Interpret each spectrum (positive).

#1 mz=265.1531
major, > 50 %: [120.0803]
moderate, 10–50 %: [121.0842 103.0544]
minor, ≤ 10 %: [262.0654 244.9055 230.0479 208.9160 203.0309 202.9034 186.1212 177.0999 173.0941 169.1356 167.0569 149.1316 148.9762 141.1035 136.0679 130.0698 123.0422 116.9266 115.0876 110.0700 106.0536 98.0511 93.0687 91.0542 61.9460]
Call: Ion C14H21N2O3+, likely [M+H]+ of C14H20N2O3; structure open. Eluted at 1.9 min.
Possible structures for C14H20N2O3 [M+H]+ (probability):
Phenylalanylvaline, CC(C)C(NC(=O)C(N)Cc1ccccc1)C(=O)O (21%)
CCOC(=O)C(C)NC(=O)C(N)Cc1ccccc1 (15%)
not listed (64%)

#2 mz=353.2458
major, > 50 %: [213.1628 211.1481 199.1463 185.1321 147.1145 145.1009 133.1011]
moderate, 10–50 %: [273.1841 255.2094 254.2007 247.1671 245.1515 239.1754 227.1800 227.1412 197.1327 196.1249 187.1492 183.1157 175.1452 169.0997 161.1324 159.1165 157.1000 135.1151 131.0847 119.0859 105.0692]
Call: Best ion formula, uncertain: C24H33O2+. Another ion of the same compound would help confirm this. Eluted at 4.1 min.

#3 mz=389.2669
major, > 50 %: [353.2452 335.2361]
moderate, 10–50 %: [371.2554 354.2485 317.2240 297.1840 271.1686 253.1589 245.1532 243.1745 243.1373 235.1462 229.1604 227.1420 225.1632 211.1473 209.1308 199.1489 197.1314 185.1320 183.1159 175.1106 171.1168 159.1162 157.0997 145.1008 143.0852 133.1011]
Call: The ion is C24H37O4+. Eluted at 3.7 min.

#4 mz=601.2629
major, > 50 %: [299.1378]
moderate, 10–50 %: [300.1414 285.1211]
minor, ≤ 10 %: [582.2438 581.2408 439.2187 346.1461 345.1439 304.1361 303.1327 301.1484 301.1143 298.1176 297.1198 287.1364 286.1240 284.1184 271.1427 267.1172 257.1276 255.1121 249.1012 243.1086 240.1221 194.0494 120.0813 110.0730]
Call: Ion C33H37N4O7+, likely [M+H]+ of C33H36N4O7; structure open. Class: Tetrapyrroles and derivatives. Eluted at 4.0 min.

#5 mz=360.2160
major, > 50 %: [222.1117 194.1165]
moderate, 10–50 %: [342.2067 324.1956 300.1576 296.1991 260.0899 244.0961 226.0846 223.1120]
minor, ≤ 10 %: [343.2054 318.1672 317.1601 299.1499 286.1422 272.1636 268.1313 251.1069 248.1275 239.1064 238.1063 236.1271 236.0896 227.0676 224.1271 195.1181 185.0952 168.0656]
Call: The ion is C21H30NO4+. Eluted at 3.8 min.

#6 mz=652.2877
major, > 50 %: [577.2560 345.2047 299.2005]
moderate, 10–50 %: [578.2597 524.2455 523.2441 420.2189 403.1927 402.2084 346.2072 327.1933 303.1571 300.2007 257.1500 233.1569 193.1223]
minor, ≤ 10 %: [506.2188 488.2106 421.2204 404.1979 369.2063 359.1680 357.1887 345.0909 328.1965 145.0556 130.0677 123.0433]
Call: Ion C31H46N3O10S+, likely [M+H]+ of C31H45N3O10S; structure open. Class: Carboxylic acids and derivatives. Eluted at 4.0 min.
Possible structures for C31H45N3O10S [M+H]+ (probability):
CCCCCc1cc(O)c2c(c1)OC(C)(C)C1CCC(C(=O)O)C(SCC(NC(=O)CCC(N)C(=O)O)C(=O)NCC(=O)O)C21 (in silico) (7%)
CCCCCc1cc(O)c2c(c1)OC(C)(C)C1CC(SCC(NC(=O)CCC(N)C(=O)O)C(=O)NCC(=O)O)C(C(=O)O)CC21 (in silico) (5%)
not listed (88%)

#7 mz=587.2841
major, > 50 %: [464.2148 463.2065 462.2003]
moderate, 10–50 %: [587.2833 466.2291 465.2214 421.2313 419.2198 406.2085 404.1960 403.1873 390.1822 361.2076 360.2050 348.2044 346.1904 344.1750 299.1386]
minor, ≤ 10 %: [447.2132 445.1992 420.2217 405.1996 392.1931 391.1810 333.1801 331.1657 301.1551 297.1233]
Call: Ion C33H39N4O6+, likely [M+H]+ of C33H38N4O6; structure open. Eluted at 3.5 min.
Possible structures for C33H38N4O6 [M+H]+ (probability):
C=CC1=C(C)C(Cc2[nH]c(C=c3[nH]c(=CC4=NC(=O)C(C)C4=CC)c(C)c3CCC(=O)O)c(CCC(=O)O)c2C)NC1=O (30%)
not listed (70%)

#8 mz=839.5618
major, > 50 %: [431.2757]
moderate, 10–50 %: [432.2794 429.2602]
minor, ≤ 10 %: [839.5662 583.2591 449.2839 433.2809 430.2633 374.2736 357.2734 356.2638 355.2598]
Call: The ion is C48H80NaO10+. Class: Steroids and steroid derivatives. Eluted at 4.2 min.

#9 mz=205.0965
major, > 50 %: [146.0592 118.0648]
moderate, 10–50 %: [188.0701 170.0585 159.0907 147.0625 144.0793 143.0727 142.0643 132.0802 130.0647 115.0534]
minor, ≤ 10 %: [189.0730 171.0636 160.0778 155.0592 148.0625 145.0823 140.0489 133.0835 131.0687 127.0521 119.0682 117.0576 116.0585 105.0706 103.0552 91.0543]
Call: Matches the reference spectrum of Tryptophan. Formula C11H12N2O2, ion [M+H]+, structure NC(Cc1c[nH]c2ccccc12)C(=O)O. Eluted at 0.8 min.

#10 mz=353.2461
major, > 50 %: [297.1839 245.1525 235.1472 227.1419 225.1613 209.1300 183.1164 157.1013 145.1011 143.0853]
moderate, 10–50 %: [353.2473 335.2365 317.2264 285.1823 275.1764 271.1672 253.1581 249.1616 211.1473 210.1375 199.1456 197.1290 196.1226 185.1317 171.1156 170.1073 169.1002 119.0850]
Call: The ion is C24H33O2+. Class: Steroids and steroid derivatives. May be an in-source fragment. Eluted at 3.7 min.

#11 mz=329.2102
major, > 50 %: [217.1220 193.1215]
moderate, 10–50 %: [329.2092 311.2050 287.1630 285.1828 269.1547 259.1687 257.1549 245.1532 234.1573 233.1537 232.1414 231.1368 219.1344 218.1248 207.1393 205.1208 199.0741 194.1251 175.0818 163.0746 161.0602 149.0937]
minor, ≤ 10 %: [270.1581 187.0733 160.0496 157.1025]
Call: The ion is C21H29O3+. Eluted at 4.2 min.
Possible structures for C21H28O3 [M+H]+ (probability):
CCCCCc1cc(O)c2c(c1)OC(C)(C)C1CCC(C=O)=CC21 (6%)
C=C(C)C1CCC(C=O)=CC1c1c(O)cc(CCCCC)cc1O (5%)
C=C(C=O)C1CCC(C)=CC1c1c(O)cc(CCCCC)cc1O (4%)
CCCCCc1cc(O)c2c(c1)OC(C)(C)C1CC(C(C)=O)=CC21 (4%)
not listed (81%)

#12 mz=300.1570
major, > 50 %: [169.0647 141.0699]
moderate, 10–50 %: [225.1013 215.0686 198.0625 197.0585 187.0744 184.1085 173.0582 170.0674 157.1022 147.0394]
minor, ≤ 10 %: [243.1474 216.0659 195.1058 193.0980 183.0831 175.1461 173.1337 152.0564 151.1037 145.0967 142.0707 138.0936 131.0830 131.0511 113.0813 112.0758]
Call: The ion is C18H22NO3+. Eluted at 3.7 min.

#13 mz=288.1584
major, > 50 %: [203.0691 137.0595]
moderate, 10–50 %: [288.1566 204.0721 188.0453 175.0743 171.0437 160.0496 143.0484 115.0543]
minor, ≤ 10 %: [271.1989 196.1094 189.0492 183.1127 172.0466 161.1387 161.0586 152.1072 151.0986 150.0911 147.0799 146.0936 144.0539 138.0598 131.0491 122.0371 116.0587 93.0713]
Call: The ion is C17H22NO3+. Eluted at 3.7 min.

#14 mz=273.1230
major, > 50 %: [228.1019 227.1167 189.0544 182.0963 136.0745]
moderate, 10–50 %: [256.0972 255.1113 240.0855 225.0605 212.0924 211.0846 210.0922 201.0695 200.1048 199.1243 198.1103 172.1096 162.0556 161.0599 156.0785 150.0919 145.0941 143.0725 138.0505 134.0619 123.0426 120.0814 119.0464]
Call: Ion C15H17N2O3+, likely [M+H]+ of C15H16N2O3; structure open. Eluted at 3.5 min.
Possible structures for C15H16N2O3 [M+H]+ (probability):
CC1=C(N2CC2)C(=O)c2c(C)c3n(c2C1=O)CCC3O (6%)
3,6-diamino-9,9-dimethylxanthene-2,7-diol, CC1(C)c2cc(O)c(N)cc2Oc2cc(N)c(O)cc21 (4%)
not listed (90%)

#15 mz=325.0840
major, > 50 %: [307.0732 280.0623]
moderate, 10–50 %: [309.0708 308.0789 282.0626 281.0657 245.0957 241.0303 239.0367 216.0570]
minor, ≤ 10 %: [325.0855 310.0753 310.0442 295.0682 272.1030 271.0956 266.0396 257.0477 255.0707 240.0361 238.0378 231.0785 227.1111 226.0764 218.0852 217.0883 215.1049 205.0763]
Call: Ion C17H14ClN4O+, likely [M+H]+ of C17H13ClN4O; structure open. Eluted at 3.3 min.
Possible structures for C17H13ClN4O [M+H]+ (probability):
4-Hydroxyalprazolam, Cc1nnc2n1-c1ccc(Cl)cc1C(c1ccccc1)=NC2O (28%)
alpha-Hydroxyalprazolam, OCc1nnc2n1-c1ccc(Cl)cc1C(c1ccccc1)=NC2 (4%)
Cc1nnc2n1-c1ccccc1C(c1ccccc1Cl)=NC2O (in silico) (4%)
not listed (64%)

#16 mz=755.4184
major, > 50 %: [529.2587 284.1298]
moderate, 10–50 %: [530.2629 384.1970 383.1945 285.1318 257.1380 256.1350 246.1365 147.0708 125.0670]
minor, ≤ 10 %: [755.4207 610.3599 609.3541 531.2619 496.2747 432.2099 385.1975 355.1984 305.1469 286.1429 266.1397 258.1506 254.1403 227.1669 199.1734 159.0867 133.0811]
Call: Formula only (level 4): C42H52F2N8O3, [M+H]+. Eluted at 2.9 min.

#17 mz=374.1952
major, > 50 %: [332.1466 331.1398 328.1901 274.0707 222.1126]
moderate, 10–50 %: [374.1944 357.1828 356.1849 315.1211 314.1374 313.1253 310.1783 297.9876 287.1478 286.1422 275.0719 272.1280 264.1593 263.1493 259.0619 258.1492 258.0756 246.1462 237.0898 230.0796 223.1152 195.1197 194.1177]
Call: Ion C21H28NO5+, likely [M+H]+ of C21H27NO5; structure open. Eluted at 3.9 min.

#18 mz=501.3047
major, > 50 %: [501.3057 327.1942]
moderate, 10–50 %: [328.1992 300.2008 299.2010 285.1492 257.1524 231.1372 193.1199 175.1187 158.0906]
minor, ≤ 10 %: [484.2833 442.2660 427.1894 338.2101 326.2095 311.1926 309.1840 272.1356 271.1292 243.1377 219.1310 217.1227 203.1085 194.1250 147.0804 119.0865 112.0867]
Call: Ion C27H41N4O5+, likely [M+H]+ of C27H40N4O5; structure open. Eluted at 4.2 min.
Possible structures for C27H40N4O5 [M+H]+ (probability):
CCCCCc1cc(O)c2c(c1)OC(C)(C)C1CCC(C(=O)NC(CCCNC(=N)N)C(=O)O)=CC21 (in silico) (15%)
not listed (85%)

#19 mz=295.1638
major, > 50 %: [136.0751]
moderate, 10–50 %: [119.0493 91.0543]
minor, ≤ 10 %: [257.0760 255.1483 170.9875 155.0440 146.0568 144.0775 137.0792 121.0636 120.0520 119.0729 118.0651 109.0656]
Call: Tentative: H-Tyr-Leu-OH (C15H22N2O4, [M+H]+), CC(C)CC(NC(=O)C(N)Cc1ccc(O)cc1)C(=O)O, or a close isomer. Alternative with the same formula: H-Tyr-Ile-OH (CCC(C)C(NC(=O)C(N)Cc1ccc(O)cc1)C(=O)O). Eluted at 2.0 min.

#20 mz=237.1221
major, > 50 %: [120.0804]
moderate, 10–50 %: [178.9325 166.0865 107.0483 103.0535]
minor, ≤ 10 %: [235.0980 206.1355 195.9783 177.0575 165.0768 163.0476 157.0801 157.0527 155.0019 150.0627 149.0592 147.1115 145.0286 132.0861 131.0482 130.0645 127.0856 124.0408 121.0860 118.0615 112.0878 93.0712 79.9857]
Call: Ion C12H17N2O3+, likely [M+H]+ of C12H16N2O3; structure open. Class: Carboxylic acids and derivatives. Eluted at 1.0 min.
Possible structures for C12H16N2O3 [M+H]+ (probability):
beta-Ala-Phe, NCCC(=O)NC(Cc1ccccc1)C(=O)O (39%)
Ala-phe, CC(N)C(=O)NC(Cc1ccccc1)C(=O)O (6%)
2-(ethylcarbamoylamino)-3-phenylpropanoic acid, CCNC(=O)NC(Cc1ccccc1)C(=O)O (4%)
not listed (51%)

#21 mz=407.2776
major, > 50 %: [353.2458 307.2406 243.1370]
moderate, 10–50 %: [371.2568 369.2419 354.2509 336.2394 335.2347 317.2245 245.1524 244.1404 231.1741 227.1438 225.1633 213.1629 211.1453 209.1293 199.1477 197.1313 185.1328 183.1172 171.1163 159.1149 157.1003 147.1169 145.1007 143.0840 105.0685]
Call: Tentative: 3-alpha-7-beta-12-keto (C24H38O5, [M+H]+), C1(=O)CC2C(C(O)CC3CC(O)CCC32C)C2CCC(C(C)CCC(=O)O)C12C, or a close isomer. Eluted at 3.8 min.

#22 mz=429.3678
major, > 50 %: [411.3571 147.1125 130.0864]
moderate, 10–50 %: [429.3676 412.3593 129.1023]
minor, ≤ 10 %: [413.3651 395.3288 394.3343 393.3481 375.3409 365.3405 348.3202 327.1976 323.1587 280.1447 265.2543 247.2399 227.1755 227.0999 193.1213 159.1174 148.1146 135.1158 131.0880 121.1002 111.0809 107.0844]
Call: Ion C24H49N2O4+, likely [M+H]+ of C24H48N2O4; structure open. Eluted at 4.5 min.
Possible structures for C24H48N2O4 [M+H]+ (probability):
6-amino-2-(12-hydroxyoctadecanoylamino)hexanoic acid, CCCCCCC(O)CCCCCCCCCCC(=O)NC(CCCCN)C(=O)O (18%)
CCCCCCCCCCCCCCCC(O)CC(=O)NC(CCCCN)C(=O)O (in silico) (16%)
not listed (66%)

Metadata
Source: Homo sapiens
Acquired on: maXis
Preparation in this study: C18 reversed-phase LC-MS/MS, positive polarity, maXis instrument.
Run details: material: stool; method: C18 LC-MS/MS, positive mode, maXis; clinical group: inflammatory bowel disease
Data set: IBD Biobank Stool Samples - C18-LC-MS/MS Positive Polarity
